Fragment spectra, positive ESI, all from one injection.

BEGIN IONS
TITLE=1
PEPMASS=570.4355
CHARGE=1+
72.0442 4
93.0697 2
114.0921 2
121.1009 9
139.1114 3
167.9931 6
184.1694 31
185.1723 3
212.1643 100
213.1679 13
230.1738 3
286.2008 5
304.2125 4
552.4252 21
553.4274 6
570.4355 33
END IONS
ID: Likely formula C32H59NO7 ([M+H]+, ion C32H60NO7+). (p = 0.96). Observed at 14.4 min.
Peaks:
- 121.1009 C9H13+
- 184.1694 C11H22NO+
- 212.1643 C12H22NO2+
- 286.2008 C15H28NO4+
- 552.4252 C32H58NO6+
- 570.4355 C32H60NO7+ (precursor)

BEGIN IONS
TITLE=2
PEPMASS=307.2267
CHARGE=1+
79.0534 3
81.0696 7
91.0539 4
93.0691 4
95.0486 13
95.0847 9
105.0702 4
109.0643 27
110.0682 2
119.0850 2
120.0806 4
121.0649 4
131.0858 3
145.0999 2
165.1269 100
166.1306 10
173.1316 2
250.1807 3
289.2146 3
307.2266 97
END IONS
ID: Ion formula C19H31O3+; adduct and structure open. (p = 1.00). Observed at 14.4 min.
Peaks:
- 81.0696 C6H9+
- 93.0691 C7H9+
- 95.0486 C6H7O+
- 95.0847 C7H11+
- 109.0643 C7H9O+
- 121.0649 C8H9O+
- 165.1269 C11H17O+
- 307.2266 C19H31O3+ (precursor)

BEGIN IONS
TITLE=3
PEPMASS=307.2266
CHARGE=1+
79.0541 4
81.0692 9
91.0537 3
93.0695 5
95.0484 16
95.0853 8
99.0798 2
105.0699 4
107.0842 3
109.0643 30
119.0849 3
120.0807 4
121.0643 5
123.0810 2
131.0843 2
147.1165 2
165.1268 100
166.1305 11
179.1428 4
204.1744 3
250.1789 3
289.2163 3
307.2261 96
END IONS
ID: Ion formula C19H31O3+; adduct and structure open. (p = 0.99). Observed at 14.4 min.
Peaks:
- 81.0692 C6H9+
- 93.0695 C7H9+
- 95.0484 C6H7O+
- 95.0853 C7H11+
- 109.0643 C7H9O+
- 121.0643 C8H9O+
- 165.1268 C11H17O+
- 307.2261 C19H31O3+ (precursor)

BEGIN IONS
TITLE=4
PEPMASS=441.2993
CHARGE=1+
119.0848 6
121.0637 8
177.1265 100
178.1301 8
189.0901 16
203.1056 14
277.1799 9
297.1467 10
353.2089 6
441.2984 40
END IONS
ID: Likely formula C28H40O4 ([M+H]+, ion C28H41O4+). (p = 0.83). Observed at 14.4 min.
Peaks:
- 119.0848 C9H11+
- 121.0637 C8H9O+
- 177.1265 C12H17O+
- 189.0901 C12H13O2+
- 203.1056 C13H15O2+
- 277.1799 C17H25O3+
- 297.1467 C19H21O3+
- 353.2089 C23H29O3+
- 441.2984 C28H41O4+ (precursor)

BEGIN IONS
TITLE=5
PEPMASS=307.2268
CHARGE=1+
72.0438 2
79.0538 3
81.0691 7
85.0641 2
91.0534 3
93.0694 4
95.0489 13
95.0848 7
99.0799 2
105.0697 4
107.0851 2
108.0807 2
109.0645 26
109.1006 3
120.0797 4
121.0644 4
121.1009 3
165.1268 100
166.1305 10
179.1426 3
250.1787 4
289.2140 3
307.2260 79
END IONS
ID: Ion formula C19H31O3+; adduct and structure open. (p = 0.99). Observed at 14.4 min.
Peaks:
- 81.0691 C6H9+
- 95.0489 C6H7O+
- 95.0848 C7H11+
- 109.0645 C7H9O+
- 165.1268 C11H17O+
- 307.2260 C19H31O3+ (precursor)

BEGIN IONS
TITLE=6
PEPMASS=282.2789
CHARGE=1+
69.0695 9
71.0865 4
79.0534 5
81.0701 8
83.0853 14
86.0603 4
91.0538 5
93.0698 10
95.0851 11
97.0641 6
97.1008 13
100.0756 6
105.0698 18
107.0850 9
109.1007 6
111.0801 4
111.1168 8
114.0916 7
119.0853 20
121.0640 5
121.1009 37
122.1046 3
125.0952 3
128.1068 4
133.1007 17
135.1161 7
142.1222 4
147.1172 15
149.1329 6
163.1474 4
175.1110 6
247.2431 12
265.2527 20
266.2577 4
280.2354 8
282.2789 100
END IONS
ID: Ion formula C18H36NO+; adduct and structure open. (p = 0.95). Observed at 14.8 min.
Peaks:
- 69.0695 C5H9+
- 79.0534 C6H7+
- 81.0701 C6H9+
- 83.0853 C6H11+
- 86.0603 C4H8NO+
- 91.0538 C7H7+
- 93.0698 C7H9+
- 95.0851 C7H11+
- 97.0641 C6H9O+
- 97.1008 C7H13+
- 100.0756 C5H10NO+
- 105.0698 C8H9+
- 107.0850 C8H11+
- 109.1007 C8H13+
- 111.0801 C7H11O+
- 111.1168 C8H15+
- 114.0916 C6H12NO+
- 119.0853 C9H11+
- 121.1009 C9H13+
- 125.0952 C8H13O+
- 128.1068 C7H14NO+
- 133.1007 C10H13+
- 135.1161 C10H15+
- 142.1222 C8H16NO+
- 147.1172 C11H15+
- 149.1329 C11H17+
- 265.2527 C18H33O+
- 282.2789 C18H36NO+ (precursor)

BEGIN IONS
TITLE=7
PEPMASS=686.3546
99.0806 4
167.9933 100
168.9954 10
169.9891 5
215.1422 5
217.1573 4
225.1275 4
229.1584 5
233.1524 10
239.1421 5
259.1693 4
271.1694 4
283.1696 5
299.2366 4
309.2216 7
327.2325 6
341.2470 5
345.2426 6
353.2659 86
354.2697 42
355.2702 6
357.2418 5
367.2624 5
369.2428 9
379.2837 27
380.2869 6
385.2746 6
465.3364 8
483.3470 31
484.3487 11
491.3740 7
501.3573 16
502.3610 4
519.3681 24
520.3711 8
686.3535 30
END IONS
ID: No annotation. Observed at 14.8 min.

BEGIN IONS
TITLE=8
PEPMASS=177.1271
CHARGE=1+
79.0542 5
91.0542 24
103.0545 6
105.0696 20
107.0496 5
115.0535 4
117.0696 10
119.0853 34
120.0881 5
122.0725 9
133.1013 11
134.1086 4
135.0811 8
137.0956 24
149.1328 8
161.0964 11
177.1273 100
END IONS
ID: Ion formula C12H17O+; adduct and structure open. (p = 0.98). Observed at 14.9 min.
Peaks:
- 79.0542 C6H7+
- 91.0542 C7H7+
- 103.0545 C8H7+
- 105.0696 C8H9+
- 107.0496 C7H7O+
- 115.0535 C9H7+
- 117.0696 C9H9+
- 119.0853 C9H11+
- 122.0725 C8H10O+•
- 133.1013 C10H13+
- 134.1086 C10H14+•
- 135.0811 C9H11O+
- 137.0956 C9H13O+
- 149.1328 C11H17+
- 161.0964 C11H13O+
- 177.1273 C12H17O+ (precursor)

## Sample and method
Organism or sample type: Burkholderia cenocepacia
Mass spectrometer: impact II
This injection: extract: C18 SPE; strain: J2315; method: positive mode, impact II; medium: M9 minimal medium
Data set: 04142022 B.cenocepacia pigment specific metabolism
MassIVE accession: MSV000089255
